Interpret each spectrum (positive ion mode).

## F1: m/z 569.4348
81.0700 9 C6H9+
93.0700 5 C7H9+
95.0857 11 C7H11+
105.0699 9 C8H9+
107.0856 8 C8H11+
109.1013 100 C8H13+
119.0857 16 C9H11+
121.1012 9 C9H13+
127.1116 6 C8H15O+
133.1012 8 C10H13+
135.1169 5 C10H15+
145.1013 8 C11H13+
147.1169 7 C11H15+
157.1017 7 C12H13+
159.1165 4 C12H15+
175.1484 4 C13H19+
197.1325 5 C15H17+
221.1537 8 C14H21O2+
Annotation: Composition C40H57O2+; not identified further. Likely class: Prenol lipids. (p = 1.00). Retention time: 6.5 min.

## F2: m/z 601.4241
81.0701 11 C6H9+
93.0700 21 C7H9+
95.0857 14 C7H11+
105.0700 21 C8H9+
107.0856 19 C8H11+
109.1013 12 C8H13+
119.0856 32 C9H11+
121.1013 23 C9H13+
123.0806 11 C8H11O+
131.0857 12 C10H11+
133.1012 19 C10H13+
135.0804 9 C9H11O+
137.0963 11 C9H13O+
143.0857 11 C11H11+
145.1013 30 C11H13+
147.0806 22 C10H11O+
147.1168 8 C11H15+
151.0754 11 C9H11O2+
157.1014 20 C12H13+
159.1171 22 C12H15+
161.1327 9 C12H17+
163.1120 13 C11H15O+
165.0912 69 C10H13O2+
169.1013 9 C13H13+
171.1171 14 C13H15+
173.1328 9 C13H17+
181.1224 11 C11H17O2+
183.1169 10 C14H15+
185.1327 9 C14H17+
197.1326 11 C15H17+
203.1433 27 C14H19O+
209.1329 8 C16H17+
221.1539 100 C14H21O2+
222.1573 13
441.2957 8
601.4230 9 C40H57O4+ (precursor)
Annotation: Composition C40H57O4+; not identified further. Likely class: Prenol lipids. (p = 1.00). Retention time: 5.8 min.

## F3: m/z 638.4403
81.0701 14 C6H9+
83.0858 16 C6H11+
85.1013 8 C6H13+
93.0701 7 C7H9+
95.0856 16 C7H11+
97.1014 7 C7H13+
107.0856 7 C8H11+
109.1013 10 C8H13+
121.1011 5 C9H13+
123.1168 4 C9H15+
149.1327 23 C11H17+
167.1431 14 C11H19O+
228.1960 6 C13H26NO2+
239.2368 5 C16H31O+
241.1800 26 C14H25O3+
313.2734 5 C19H37O3+
497.4207 100 C30H57O5+ (C2H8NO4P lost)
Annotation: Composition C32H65NO9P+; not identified further. Likely class: Glycerophospholipids. (p = 1.00). Retention time: 5.6 min.

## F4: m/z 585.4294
81.0701 40
91.0544 20
93.0700 59 C7H9+
95.0857 34 C7H11+
105.0700 73 C8H9+
107.0856 60 C8H11+
109.1013 36 C8H13+
119.0857 100 C9H11+
121.1013 81 C9H13+
123.1169 13
131.0855 33 C10H11+
133.1013 79 C10H13+
135.1169 31 C10H15+
137.0962 14
143.0858 29 C11H11+
145.1013 92 C11H13+
147.1170 55 C11H15+
157.1013 56 C12H13+
159.1171 49 C12H15+
161.1324 15 C12H17+
167.1068 36
169.1013 24 C13H13+
171.1169 38 C13H15+
173.1326 31 C13H17+
175.1481 21 C13H19+
183.1171 20 C14H15+
185.1325 19 C14H17+
187.1484 16 C14H19+
195.1171 16 C15H15+
197.1327 33 C15H17+
199.1485 16 C15H19+
209.1328 24 C16H17+
211.1483 24 C16H19+
221.1542 15 C14H21O2+
223.1486 16 C17H19+
225.1637 13 C17H21+
Annotation: C40H56O3, [M+H]+: Antheraxanthin or an isomer (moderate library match). C12(C=CC(C)=CC=CC(C)=CC=CC=C(C)C=CC=C(C)C=CC3=C(C)CC(O)CC3(C)C)OC1(C)CC(O)CC2(C)C. (Prenol lipids). Retention time: 6.0 min.

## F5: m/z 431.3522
81.0701 5 C6H9+
83.0858 5 C6H11+
85.1013 7 C6H13+
95.0858 7 C7H11+
109.1013 4 C8H13+
137.0599 4 C8H9O2+
151.0755 26 C9H11O2+
165.0547 10 C9H9O3+
165.0914 10 C10H13O2+
167.0704 100 C9H11O3+
177.0914 6 C11H13O2+
179.0704 6 C10H11O3+
181.0858 5 C10H13O3+
189.0909 8 C12H13O2+
193.0860 11 C11H13O3+
203.1068 7 C13H15O2+
207.1018 14 C12H15O3+
217.1229 4 C14H17O2+
221.1176 6 C13H17O3+
431.3518 31 C28H47O3+ (precursor)
Annotation: Composition C28H47O3+; not identified further. Likely class: Prenol lipids. (p = 0.99). Retention time: 6.5 min.

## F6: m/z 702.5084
79.0545 7 C6H7+
81.0701 16 C6H9+
83.0858 8 C6H11+
85.1013 7 C6H13+
93.0700 13 C7H9+
95.0855 21 C7H11+
107.0858 9 C8H11+
109.1013 8 C8H13+
121.1016 10 C9H13+
123.1171 5 C9H15+
169.0262 10 C4H10O5P+
261.2220 5 C18H29O+
573.4883 100 C37H65O4+ (CH8NO4P lost)
Annotation: Composition C38H73NO8P+; not identified further. Likely class: Glycerophospholipids. (p = 0.99). Retention time: 6.5 min.

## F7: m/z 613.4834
79.0544 22 C6H7+
81.0701 64 C6H9+
83.0857 12 C6H11+
91.0546 7 C7H7+
93.0702 33 C7H9+
93.9265 4
95.0857 39 C7H11+
99.9117 5
105.0699 19 C8H9+
107.0858 27 C8H11+
109.1013 29 C8H13+
119.0859 22 C9H11+
121.1013 29 C9H13+
123.1168 8 C9H15+
131.0857 12 C10H11+
133.1013 23 C10H13+
135.1169 32 C10H15+
145.1013 19 C11H13+
147.1168 22 C11H15+
149.1326 8 C11H17+
159.1172 24 C12H15+
161.1333 7 C12H17+
163.1481 8 C12H19+
173.1328 10 C13H17+
177.2089 5
217.8608 5
241.1951 8 C18H25+
261.2220 26 C18H29O+
295.0356 7
335.2593 21 C21H35O3+
337.2747 19 C21H37O3+
407.2918 5
548.2108 5
595.4710 8 C39H63O4+ (H2O lost)
613.4832 100 C39H65O5+ (precursor)
Annotation: C39H65O5+; most likely C39H64O5 as [M+H]+. No structure assigned. Likely class: Glycerolipids. (p = 0.93). Retention time: 6.1 min.

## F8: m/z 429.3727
149.0963 9 C10H13O+
163.1120 20 C11H15O+
165.0913 100 C10H13O2+
175.1121 6 C12H15O+
177.0914 11 C11H13O2+
191.1068 9 C12H15O2+
205.1227 11 C13H17O2+
219.1386 6 C14H19O2+
429.3733 37 C29H49O2+ (precursor)
Annotation: Composition C29H49O2+; not identified further. Likely class: Prenol lipids. (p = 0.98). Retention time: 6.5 min.

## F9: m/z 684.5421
91.9082 4
110.8944 5
111.0444 7 C6H7O2+
119.0857 18 C9H11+
125.8575 4
137.0597 56 C8H9O2+
203.1798 10 C15H23+
231.1748 21 C16H23O+
249.1852 23 C16H25O2+
277.1794 100 C17H25O3+
295.1896 39 C17H27O4+
313.2734 49 C19H37O3+
351.2166 21 C20H31O5+
474.3145 5
589.4489 90 C36H61O6+ (C3H13NO2 lost)
621.4705 7 C37H65O7+ (C2H9NO lost)
Annotation: C39H74NO8+; most likely C39H70O8 as [M+NH4]+. No structure assigned. (p = 0.97). Retention time: 6.2 min.
Chance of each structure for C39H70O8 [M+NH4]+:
  CCCCCCCCCCCCCCCC(=O)OCC(CO)OC(=O)CCCCCCC1C(=O)CC(O)C1C=CC(O)CCCCC 0.05
  CCCCCCCCCCCCCCC(OCOC)C1CCC(C2CCC(CCCCCC(CC3=CC(C)OC3=O)OCOC)O2)O1 0.04
  CCCCCCCCCCCCCCC(O)C1CCC(C(O)CCCCC(O)CCCCCC(CC2=CC(C)OC2=O)OC(C)=O)O1 0.04
  other 0.87

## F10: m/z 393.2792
79.0546 20 C6H7+
81.0702 48 C6H9+
91.0543 24 C7H7+
93.0701 80 C7H9+
95.0493 50 C6H7O+
95.0856 54 C7H11+
97.0649 9 C6H9O+
105.0699 76 C8H9+
107.0855 50 C8H11+
109.0648 23 C7H9O+
109.1015 30 C8H13+
117.0701 9 C9H9+
119.0855 100 C9H11+
121.0649 23 C8H9O+
121.1014 59 C9H13+
123.1170 10 C9H15+
131.0857 56 C10H11+
133.1015 67 C10H13+
135.1169 27 C10H15+
143.0857 35 C11H11+
145.1013 79 C11H13+
147.1167 33 C11H15+
157.1016 64 C12H13+
159.1170 61 C12H15+
161.0965 33 C11H13O+
161.1327 10 C12H17+
169.1011 24 C13H13+
171.1169 28 C13H15+
173.1320 31 C13H17+
175.1486 26 C13H19+
183.1174 19 C14H15+
185.1330 24 C14H17+
187.1483 9 C14H19+
197.1331 31 C15H17+ (C12H20O2 lost)
209.1330 9 C16H17+ (C11H20O2 lost)
211.1484 10 C16H19+ (C11H18O2 lost)
Annotation: C27H37O2+; most likely C27H36O2 as [M+H]+. No structure assigned. Likely class: Prenol lipids. (p = 0.75). Retention time: 5.5 min.
Chance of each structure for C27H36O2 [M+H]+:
  3-hydroxy-10'-apo-alpha-carotenal, CC(C=CC=O)=CC=CC=C(C)C=CC=C(C)C=CC1C(C)=CC(O)CC1(C)C 0.37
  other 0.63

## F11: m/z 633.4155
81.0701 29 C6H9+
91.0542 27 C7H7+
93.0700 61 C7H9+
95.0492 25 C6H7O+
95.0856 37 C7H11+
105.0700 58 C8H9+
107.0856 69 C8H11+
109.0649 25 C7H9O+
109.1013 35 C8H13+
119.0856 68 C9H11+
121.1012 100 C9H13+
123.0805 36 C8H11O+
131.0855 37 C10H11+
133.1013 52 C10H13+
135.0807 25 C9H11O+
143.0855 40 C11H11+
145.1012 79 C11H13+
147.1170 28 C11H15+
149.0963 34 C10H13O+
157.1014 73 C12H13+
159.0808 35 C11H11O+
159.1170 59 C12H15+
161.0963 25 C11H13O+
163.1120 25 C11H15O+
167.1069 99 C10H15O2+
169.1013 31 C13H13+
171.1170 52 C13H15+
173.1328 31 C13H17+
175.1120 27 C12H15O+
183.1170 34 C14H15+
185.1327 32 C14H17+
195.1170 35 C15H15+
197.1327 38 C15H17+
209.1334 33 C16H17+
221.1543 33 C14H21O2+
233.1537 58 C15H21O2+
Annotation: Tentative composition C40H57O6+. (p = 0.64). Retention time: 5.6 min.

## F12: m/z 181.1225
83.0493 34 C5H7O+ (C6H10O lost)
95.0492 10 C6H7O+ (C5H10O lost)
97.0649 17 C6H9O+ (C5H8O lost)
107.0856 4 C8H11+ (C3H6O2 lost)
121.1012 8 C9H13+ (C2H4O2 lost)
125.0598 93 C7H9O2+ (C4H8 lost)
135.1167 4 C10H15+ (CH2O2 lost)
145.1013 8 C11H13+ (2 H2O lost)
163.1119 100 C11H15O+ (H2O lost)
181.1224 40 C11H17O2+ (precursor)
Annotation: Composition C11H17O2+; not identified further. (p = 1.00). Retention time: 5.6 min.

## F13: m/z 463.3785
81.0701 12 C6H9+
83.0858 14 C6H11+
85.1013 18 C6H13+
95.0857 14 C7H11+
97.1012 13 C7H13+
105.0700 5 C8H9+
107.0854 6 C8H11+
109.0649 13 C7H9O+
109.1011 7 C8H13+
111.1168 10 C8H15+
119.0855 5 C9H11+
123.0806 14 C8H11O+
125.0599 15 C7H9O2+
125.1326 4 C9H17+
127.0755 53 C7H11O2+
135.1169 5 C10H15+
137.0599 7 C8H9O2+
137.0961 5 C9H13O+
139.0754 100 C8H11O2+
149.0595 5 C9H9O2+
151.0757 10 C9H11O2+
165.0913 6 C10H13O2+
167.0702 6 C9H11O3+
175.1481 5 C13H19+
177.0913 19 C11H13O2+
193.1221 5 C12H17O2+
301.2880 10 C22H37+ (C7H14O4 lost)
319.2993 18 C22H39O+ (C7H12O3 lost)
347.3314 25 C24H43O+ (C5H8O3 lost)
373.3110 5 C25H41O2+ (C4H10O2 lost)
399.3617 9 C28H47O+ (CH2O2 + H2O lost)
403.3575 5 C27H47O2+ (C2H4O2 lost)
417.3733 29 C28H49O2+ (CH2O2 lost)
427.3573 9 C29H47O2+ (2 H2O lost)
445.3678 95 C29H49O3+ (H2O lost)
463.3780 69 C29H51O4+ (precursor)
Annotation: Composition C29H51O4+; not identified further. (p = 0.99). Retention time: 6.0 min.

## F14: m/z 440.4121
81.0700 5 C6H9+
102.0912 18 C5H12NO+
283.2633 61 C18H35O2+ (C9H19NO lost)
300.2898 11 C18H38NO2+ (C9H16O lost)
340.3214 99 C21H42NO2+ (C6H12O lost)
440.4103 100 C27H54NO3+ (precursor)
Annotation: C27H54NO3+; most likely C27H53NO3 as [M+H]+. No structure assigned. Likely class: Fatty Acyls. (p = 0.97). Retention time: 5.7 min.
Chance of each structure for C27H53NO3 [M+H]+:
  CCCCCCCCCCCCCCCC(=O)OCCN1C(C)(C)CC(O)CC1(C)C (in silico) 0.20
  other 0.80

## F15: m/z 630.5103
79.0545 15 C6H7+
81.0701 34 C6H9+
83.0858 4 C6H11+
91.0542 8 C7H7+
93.0700 25 C7H9+
95.0856 29 C7H11+
105.0699 7 C8H9+
107.0855 14 C8H11+
109.1012 19 C8H13+
119.0858 13 C9H11+
121.1012 21 C9H13+
123.1171 8 C9H15+
131.0859 6 C10H11+
133.1012 11 C10H13+
135.1171 15 C10H15+
145.1014 7 C11H13+
147.1170 10 C11H15+
149.1328 8 C11H17+
159.1171 7 C12H15+
161.1329 7 C12H17+
163.1484 6 C12H19+
173.1329 7 C13H17+
187.1480 4 C14H19+
243.2117 5 C18H27+
261.2210 17 C18H29O+
335.2582 100 C21H35O3+
595.4719 11 C39H63O4+ (H2O + NH3 lost)
Annotation: DG 18:3_18:3, C39H64O5, [M+NH4]+; diacylglycerol by its class-specific fragments. Retention time: 6.6 min.

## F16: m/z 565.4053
81.0702 19 C6H9+
91.0544 18 C7H7+
93.0699 32 C7H9+
95.0857 23 C7H11+
105.0700 36 C8H9+
107.0857 26 C8H11+
109.1014 21 C8H13+
119.0855 53 C9H11+
121.1012 55 C9H13+
131.0860 20 C10H11+
133.1015 36 C10H13+
135.1168 17 C10H15+
143.0854 27 C11H11+
145.1012 38 C11H13+
147.0807 21 C10H11O+
157.1015 44 C12H13+
159.1171 27 C12H15+
165.0911 43 C10H13O2+
167.1069 13 C10H15O2+
169.1016 22 C13H13+
171.1166 30 C13H15+
173.1330 22 C13H17+
181.1233 19 C11H17O2+
183.1169 22 C14H15+
185.1325 27 C14H17+
195.1168 18 C15H15+
197.1327 22 C15H17+
203.1434 14 C14H19O+
207.1170 15 C16H15+
209.1324 31 C16H17+
211.1482 12 C16H19+
221.1327 17 C17H17+
221.1541 76 C14H21O2+
223.1486 15 C17H19+
253.1949 12 C19H25+
565.4047 100 C40H53O2+ (precursor)
Annotation: Composition C40H53O2+; not identified further. Likely class: Prenol lipids. (p = 0.99). Retention time: 5.5 min.
Chance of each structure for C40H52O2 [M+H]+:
  Alloxanthin, CC(C#CC1=C(C)CC(O)CC1(C)C)=CC=CC(C)=CC=CC=C(C)C=CC=C(C)C#CC1=C(C)CC(O)CC1(C)C 0.07
  CC(C#CC1=C(C)C=CCC1(C)C)=CC=CC(C)=CC=CC=C(C)C=CC=C(C)C=CC12OC(CC1(C)C)CC2(C)O (in silico) 0.03
  other 0.90

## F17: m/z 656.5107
81.0701 10 C6H9+
83.0856 4 C6H11+
85.1013 4 C6H13+
95.0856 10 C7H11+
109.1013 6 C8H13+
111.0441 15 C6H7O2+
121.1013 5 C9H13+
125.0595 4 C7H9O2+
135.1169 6 C10H15+
137.0598 94 C8H9O2+
137.1326 5 C10H17+
147.1169 8 C11H15+
149.0961 5 C10H13O+
161.0964 8 C11H13O+
163.1120 5 C11H15O+
175.1116 6 C12H15O+
179.1070 4 C11H15O2+
203.1797 14 C15H23+
213.1644 6 C16H21+
221.1908 5 C15H25O+
231.1745 21 C16H23O+
249.1852 19 C16H25O2+
277.1798 100 C17H25O3+
295.1903 37 C17H27O4+
313.2735 53 C19H37O3+
351.2169 23 C20H31O5+
589.4470 86 C36H61O6+ (CH9NO2 lost)
621.4733 15 C37H65O7+ (H2O + NH3 lost)
Annotation: C37H70NO8+; most likely C37H66O8 as [M+NH4]+. No structure assigned. (p = 0.99). Retention time: 6.2 min.

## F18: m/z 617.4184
81.0700 23 C6H9+
83.0855 10 C6H11+
91.0544 11 C7H7+
93.0699 31 C7H9+
95.0492 10 C6H7O+
95.0857 26 C7H11+
105.0700 38 C8H9+
107.0854 32 C8H11+
109.1011 32 C8H13+
119.0855 37 C9H11+
121.1012 25 C9H13+
123.0805 27 C8H11O+
131.0856 12 C10H11+
133.1012 34 C10H13+
135.0799 10 C9H11O+
143.0856 22 C11H11+
145.1016 40 C11H13+
147.0805 12 C10H11O+
151.0755 39 C9H11O2+
157.1015 28 C12H13+
159.1170 23 C12H15+
163.1120 27 C11H15O+
165.0913 58 C10H13O2+
169.1014 10 C13H13+
171.1171 20 C13H15+
173.1330 11 C13H17+
181.1233 41 C11H17O2+
183.1168 10 C14H15+
195.1163 11 C15H15+
197.1174 17 C11H17O3+
197.1330 10 C15H17+
199.1475 12 C15H19+
203.1433 26 C14H19O+
207.1379 21 C13H19O2+
221.1537 100 C14H21O2+
617.4213 27 C40H57O5+ (precursor)
Annotation: Composition C40H57O5+; not identified further. Another ion of the same compound would help confirm this. (p = 0.95). Retention time: 5.7 min.

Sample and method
Organism: Cucumis melo
Mass spectrometer: Q Exactive
This injection: material: leaf 2; treatment: Bacillus FZB42
Study: bacterized plants
